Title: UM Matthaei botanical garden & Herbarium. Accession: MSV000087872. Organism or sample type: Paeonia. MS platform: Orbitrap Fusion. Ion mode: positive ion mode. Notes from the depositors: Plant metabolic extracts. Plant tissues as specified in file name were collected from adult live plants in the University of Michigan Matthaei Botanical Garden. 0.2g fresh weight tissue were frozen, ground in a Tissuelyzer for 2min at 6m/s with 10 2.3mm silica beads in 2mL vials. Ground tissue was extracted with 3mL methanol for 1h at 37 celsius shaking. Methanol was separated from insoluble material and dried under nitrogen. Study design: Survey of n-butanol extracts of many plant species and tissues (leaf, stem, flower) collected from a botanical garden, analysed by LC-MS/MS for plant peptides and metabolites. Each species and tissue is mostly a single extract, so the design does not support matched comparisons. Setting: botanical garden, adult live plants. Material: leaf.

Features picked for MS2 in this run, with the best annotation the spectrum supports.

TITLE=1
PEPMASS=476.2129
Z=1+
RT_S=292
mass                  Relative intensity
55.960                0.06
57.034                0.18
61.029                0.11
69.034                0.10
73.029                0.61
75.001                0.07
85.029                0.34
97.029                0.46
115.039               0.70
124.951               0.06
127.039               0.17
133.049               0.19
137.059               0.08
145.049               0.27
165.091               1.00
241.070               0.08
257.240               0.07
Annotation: Fragment formulas: 165.091 C10H13O2+, 115.039 C5H7O3+. C21H34NO11+; most likely C21H30O11 as [M+NH4]+. No structure assigned. Class: Organooxygen compounds. (p = 0.98).
Ranked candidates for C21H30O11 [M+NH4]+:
  Gein, C=CCc1ccc(OC2OC(COC3OCC(O)C(O)C3O)C(O)C(O)C2O)c(OC)c1 0.44
  not listed 0.56

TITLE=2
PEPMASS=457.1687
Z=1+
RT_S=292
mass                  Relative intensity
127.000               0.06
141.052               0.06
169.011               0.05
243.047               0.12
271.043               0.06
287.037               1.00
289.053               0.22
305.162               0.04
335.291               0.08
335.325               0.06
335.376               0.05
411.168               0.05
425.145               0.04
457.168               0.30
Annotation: Fragment formulas: 289.053 C9H14NaO9+, 287.037 C9H12NaO9+, 243.047 C8H12NaO7+, 141.052 C5H10NaO3+. C19H30NaO11+; most likely C19H30O11 as [M+Na]+. No structure assigned. (p = 0.91)

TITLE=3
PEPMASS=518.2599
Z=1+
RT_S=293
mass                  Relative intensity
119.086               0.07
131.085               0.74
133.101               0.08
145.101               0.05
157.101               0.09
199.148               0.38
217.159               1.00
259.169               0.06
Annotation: Fragment formulas: 217.159 C15H21O+, 199.148 C15H19+, 157.101 C12H13+, 133.101 C10H13+, 131.085 C10H11+, 119.086 C9H11+. C24H40NO11+; most likely C24H36O11 as [M+NH4]+. No structure assigned. (p = 0.97)

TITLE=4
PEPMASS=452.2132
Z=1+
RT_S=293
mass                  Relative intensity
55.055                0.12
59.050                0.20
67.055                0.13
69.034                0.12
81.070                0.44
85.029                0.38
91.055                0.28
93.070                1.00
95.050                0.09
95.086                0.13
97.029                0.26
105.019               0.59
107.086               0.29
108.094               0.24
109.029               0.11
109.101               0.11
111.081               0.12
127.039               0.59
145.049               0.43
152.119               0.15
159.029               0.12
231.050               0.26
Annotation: Assigned ions: 145.049 C6H9O4+, 127.039 C6H7O3+, 105.019 C3H5O4+, 93.070 C7H9+, 85.029 C4H5O2+, 81.070 C6H9+. C19H34NO11+; most likely C19H30O11 as [M+NH4]+. No structure assigned. (p = 0.99)

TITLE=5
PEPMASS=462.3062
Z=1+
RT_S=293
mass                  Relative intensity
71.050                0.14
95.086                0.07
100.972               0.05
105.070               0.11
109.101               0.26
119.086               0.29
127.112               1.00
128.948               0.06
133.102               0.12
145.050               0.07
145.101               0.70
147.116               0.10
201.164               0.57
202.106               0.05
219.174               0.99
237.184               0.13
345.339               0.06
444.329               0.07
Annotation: Assigned ions: 219.174 C15H23O+, 201.164 C15H21+, 145.101 C11H13+, 127.112 C8H15O+, 119.086 C9H11+, 109.101 C8H13+. C23H44NO8+; most likely C23H40O8 as [M+NH4]+. No structure assigned. (p = 0.92)

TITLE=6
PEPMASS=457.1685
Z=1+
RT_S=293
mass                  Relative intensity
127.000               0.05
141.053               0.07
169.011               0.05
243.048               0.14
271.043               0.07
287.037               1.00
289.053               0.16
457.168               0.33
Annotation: Assigned ions: 289.053 C9H14NaO9+, 287.037 C9H12NaO9+, 271.043 C9H12NaO8+, 243.048 C8H12NaO7+, 141.053 C5H10NaO3+, 127.000 C3H4NaO4+. C19H30NaO11+; most likely C19H30O11 as [M+Na]+. No structure assigned. (p = 0.93)

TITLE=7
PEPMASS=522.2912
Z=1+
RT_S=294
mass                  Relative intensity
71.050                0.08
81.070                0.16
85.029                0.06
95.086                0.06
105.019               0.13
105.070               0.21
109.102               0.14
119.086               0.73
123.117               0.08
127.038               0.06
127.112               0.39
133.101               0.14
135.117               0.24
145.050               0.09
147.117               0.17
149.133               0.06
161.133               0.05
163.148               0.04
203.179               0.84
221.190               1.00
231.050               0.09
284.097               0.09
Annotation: Fragments: 221.190 C15H25O+, 203.179 C15H23+. C24H44NO11+; most likely C24H40O11 as [M+NH4]+. No structure assigned. (p = 0.94)

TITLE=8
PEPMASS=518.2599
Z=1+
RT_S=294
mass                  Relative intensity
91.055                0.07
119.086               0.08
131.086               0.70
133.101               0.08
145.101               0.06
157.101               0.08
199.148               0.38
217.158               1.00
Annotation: Assigned ions: 217.158 C15H21O+, 199.148 C15H19+, 157.101 C12H13+, 133.101 C10H13+, 131.086 C10H11+, 119.086 C9H11+. C24H40NO11+; most likely C24H36O11 as [M+NH4]+. No structure assigned. (p = 0.97)

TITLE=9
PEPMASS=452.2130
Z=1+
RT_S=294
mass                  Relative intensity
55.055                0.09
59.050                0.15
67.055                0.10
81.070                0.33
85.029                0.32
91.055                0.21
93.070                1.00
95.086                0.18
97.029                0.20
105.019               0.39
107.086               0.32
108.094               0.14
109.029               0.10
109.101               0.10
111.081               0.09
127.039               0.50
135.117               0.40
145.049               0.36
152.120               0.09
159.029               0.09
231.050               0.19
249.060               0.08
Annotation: Fragments: 135.117 C10H15+, 127.039 C6H7O3+, 93.070 C7H9+. C19H34NO11+; most likely C19H30O11 as [M+NH4]+. No structure assigned. (p = 0.98)

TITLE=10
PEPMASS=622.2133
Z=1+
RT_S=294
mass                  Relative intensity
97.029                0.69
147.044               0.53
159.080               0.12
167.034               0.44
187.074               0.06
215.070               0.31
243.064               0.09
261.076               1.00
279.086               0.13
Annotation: Assigned ions: 261.076 C14H13O5+, 97.029 C5H5O2+. C29H36NO14+; most likely C29H32O14 as [M+NH4]+. No structure assigned. Class: Cinnamic acids and derivatives. (p = 0.98)

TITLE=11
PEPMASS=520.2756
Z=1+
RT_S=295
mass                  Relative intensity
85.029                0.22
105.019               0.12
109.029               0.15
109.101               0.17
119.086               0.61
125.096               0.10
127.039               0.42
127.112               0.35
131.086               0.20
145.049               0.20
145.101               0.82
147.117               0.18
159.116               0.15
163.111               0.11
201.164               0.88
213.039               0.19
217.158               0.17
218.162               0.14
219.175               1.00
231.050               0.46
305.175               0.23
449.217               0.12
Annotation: C24H42NO11+; most likely C24H38O11 as [M+NH4]+. No structure assigned. (p = 0.92)

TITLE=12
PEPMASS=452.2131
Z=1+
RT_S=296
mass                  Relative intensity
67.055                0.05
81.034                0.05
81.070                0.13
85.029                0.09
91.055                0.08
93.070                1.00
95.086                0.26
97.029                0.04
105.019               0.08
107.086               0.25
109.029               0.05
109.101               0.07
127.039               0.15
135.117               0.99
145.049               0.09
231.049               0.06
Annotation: Fragment formulas: 135.117 C10H15+, 107.086 C8H11+, 95.086 C7H11+, 93.070 C7H9+. C19H34NO11+; most likely C19H30O11 as [M+NH4]+. No structure assigned. (p = 0.99)

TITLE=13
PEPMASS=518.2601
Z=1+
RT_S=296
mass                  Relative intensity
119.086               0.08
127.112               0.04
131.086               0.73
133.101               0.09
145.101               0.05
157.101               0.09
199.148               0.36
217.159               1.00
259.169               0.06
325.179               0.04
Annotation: Peaks explained: 217.159 C15H21O+, 199.148 C15H19+, 133.101 C10H13+, 131.086 C10H11+. C24H40NO11+; most likely C24H36O11 as [M+NH4]+. No structure assigned. (p = 0.97)

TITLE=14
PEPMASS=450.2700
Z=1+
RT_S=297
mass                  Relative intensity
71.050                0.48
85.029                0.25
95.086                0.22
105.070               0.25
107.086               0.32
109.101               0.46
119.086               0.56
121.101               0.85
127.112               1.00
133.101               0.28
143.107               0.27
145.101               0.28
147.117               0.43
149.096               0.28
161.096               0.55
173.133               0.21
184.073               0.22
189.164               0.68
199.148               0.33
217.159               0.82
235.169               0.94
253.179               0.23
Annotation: Fragments: 235.169 C15H23O2+, 127.112 C8H15O+, 121.101 C9H13+. C21H40NO9+; most likely C21H36O9 as [M+NH4]+. No structure assigned. (p = 0.96)

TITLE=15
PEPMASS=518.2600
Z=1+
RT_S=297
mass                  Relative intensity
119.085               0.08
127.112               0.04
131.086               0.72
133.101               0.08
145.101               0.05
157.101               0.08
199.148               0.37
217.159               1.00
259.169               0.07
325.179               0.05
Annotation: Fragment formulas: 217.159 C15H21O+, 131.086 C10H11+. C24H40NO11+; most likely C24H36O11 as [M+NH4]+. No structure assigned. (p = 0.97)

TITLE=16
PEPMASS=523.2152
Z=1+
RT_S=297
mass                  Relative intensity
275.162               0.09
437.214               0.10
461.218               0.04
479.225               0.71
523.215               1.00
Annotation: Fragments: 479.225 C23H36NaO9+, 437.214 C21H34NaO8+. C24H36NaO11+; most likely C24H36O11 as [M+Na]+. No structure assigned. (p = 0.97)

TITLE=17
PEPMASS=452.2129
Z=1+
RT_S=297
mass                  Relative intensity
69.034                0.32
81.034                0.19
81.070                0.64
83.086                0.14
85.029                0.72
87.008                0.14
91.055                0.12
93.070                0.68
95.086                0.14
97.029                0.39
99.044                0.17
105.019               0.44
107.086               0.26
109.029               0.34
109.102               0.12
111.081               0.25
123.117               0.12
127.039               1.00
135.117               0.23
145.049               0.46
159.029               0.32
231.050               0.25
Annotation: Fragment formulas: 127.039 C6H7O3+, 93.070 C7H9+, 85.029 C4H5O2+. C19H34NO11+; most likely C19H30O11 as [M+NH4]+. No structure assigned. (p = 0.97)

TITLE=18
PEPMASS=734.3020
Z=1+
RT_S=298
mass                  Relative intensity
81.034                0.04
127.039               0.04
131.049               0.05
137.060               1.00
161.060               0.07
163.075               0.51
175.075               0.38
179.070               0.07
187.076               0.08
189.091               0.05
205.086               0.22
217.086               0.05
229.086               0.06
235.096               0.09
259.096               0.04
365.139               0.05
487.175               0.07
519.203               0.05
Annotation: Peaks explained: 205.086 C12H13O3+, 175.075 C11H11O2+, 163.075 C10H11O2+, 137.060 C8H9O2+. C36H48NO15+; most likely C36H44O15 as [M+NH4]+. No structure assigned. (p = 0.97)

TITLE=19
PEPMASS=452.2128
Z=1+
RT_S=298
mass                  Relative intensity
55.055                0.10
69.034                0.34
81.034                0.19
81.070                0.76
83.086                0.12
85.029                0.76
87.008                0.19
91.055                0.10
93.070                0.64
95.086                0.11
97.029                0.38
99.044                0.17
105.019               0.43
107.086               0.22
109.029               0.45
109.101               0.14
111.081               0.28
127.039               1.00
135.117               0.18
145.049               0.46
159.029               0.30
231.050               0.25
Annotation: Peaks explained: 127.039 C6H7O3+, 93.070 C7H9+, 85.029 C4H5O2+, 81.070 C6H9+. C19H34NO11+; most likely C19H30O11 as [M+NH4]+. No structure assigned. (p = 0.97)

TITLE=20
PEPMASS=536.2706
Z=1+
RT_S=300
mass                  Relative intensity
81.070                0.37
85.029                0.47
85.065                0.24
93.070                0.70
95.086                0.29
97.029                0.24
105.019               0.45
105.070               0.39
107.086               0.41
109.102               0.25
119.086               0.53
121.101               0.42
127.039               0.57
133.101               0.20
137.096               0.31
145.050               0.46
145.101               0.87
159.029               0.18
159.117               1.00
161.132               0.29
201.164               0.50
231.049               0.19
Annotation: Peaks explained: 159.117 C12H15+, 145.101 C11H13+. C24H42NO12+; most likely C24H38O12 as [M+NH4]+. No structure assigned. (p = 0.93)

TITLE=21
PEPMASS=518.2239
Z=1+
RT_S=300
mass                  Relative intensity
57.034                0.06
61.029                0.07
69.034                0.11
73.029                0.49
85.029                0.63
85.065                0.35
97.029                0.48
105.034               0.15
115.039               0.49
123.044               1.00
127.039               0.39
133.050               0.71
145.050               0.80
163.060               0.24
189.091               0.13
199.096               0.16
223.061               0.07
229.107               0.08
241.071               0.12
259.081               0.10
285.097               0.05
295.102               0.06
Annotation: Main product ions: 145.050 C6H9O4+, 133.050 C5H9O4+, 123.044 C7H7O2+, 85.029 C4H5O2+. C23H36NO12+; most likely C23H32O12 as [M+NH4]+. No structure assigned. (p = 0.99)

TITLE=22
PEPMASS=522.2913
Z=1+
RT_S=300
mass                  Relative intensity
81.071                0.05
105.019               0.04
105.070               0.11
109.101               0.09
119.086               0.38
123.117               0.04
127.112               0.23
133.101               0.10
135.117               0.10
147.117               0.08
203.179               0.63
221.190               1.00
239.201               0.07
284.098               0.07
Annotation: Fragments: 221.190 C15H25O+, 203.179 C15H23+, 127.112 C8H15O+, 119.086 C9H11+. C24H44NO11+; most likely C24H40O11 as [M+NH4]+. No structure assigned. (p = 0.92)

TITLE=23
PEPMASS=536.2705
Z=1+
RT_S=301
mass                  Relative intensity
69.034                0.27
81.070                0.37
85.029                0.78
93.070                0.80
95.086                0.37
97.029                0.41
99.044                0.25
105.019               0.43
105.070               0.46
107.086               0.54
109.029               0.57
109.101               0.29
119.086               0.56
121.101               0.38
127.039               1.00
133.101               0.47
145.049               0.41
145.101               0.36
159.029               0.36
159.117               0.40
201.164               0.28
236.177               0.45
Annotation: Fragments: 127.039 C6H7O3+, 109.029 C6H5O2+, 93.070 C7H9+, 85.029 C4H5O2+. C24H42NO12+; most likely C24H38O12 as [M+NH4]+. No structure assigned. (p = 0.95)

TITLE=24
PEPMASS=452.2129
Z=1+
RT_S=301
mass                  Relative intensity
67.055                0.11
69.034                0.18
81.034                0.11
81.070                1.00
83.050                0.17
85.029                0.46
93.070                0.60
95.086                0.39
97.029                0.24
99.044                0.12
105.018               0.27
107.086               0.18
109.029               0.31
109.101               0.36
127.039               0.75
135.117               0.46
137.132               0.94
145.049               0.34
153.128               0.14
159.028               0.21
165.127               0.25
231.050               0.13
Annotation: Assigned ions: 137.132 C10H17+, 127.039 C6H7O3+, 81.070 C6H9+. C19H34NO11+; most likely C19H30O11 as [M+NH4]+. No structure assigned. (p = 0.96)

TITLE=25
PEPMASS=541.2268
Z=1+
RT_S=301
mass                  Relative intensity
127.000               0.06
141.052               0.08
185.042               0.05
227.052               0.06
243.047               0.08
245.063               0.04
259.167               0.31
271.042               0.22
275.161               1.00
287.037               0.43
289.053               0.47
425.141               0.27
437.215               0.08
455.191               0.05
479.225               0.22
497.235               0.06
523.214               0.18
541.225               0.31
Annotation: Fragment formulas: 479.225 C23H36NaO9+, 425.141 C18H26NaO10+, 289.053 C9H14NaO9+, 287.037 C9H12NaO9+, 275.161 C15H24NaO3+, 259.167 C15H24NaO2+. C24H38NaO12+; most likely C24H38O12 as [M+Na]+. No structure assigned. (p = 0.98)
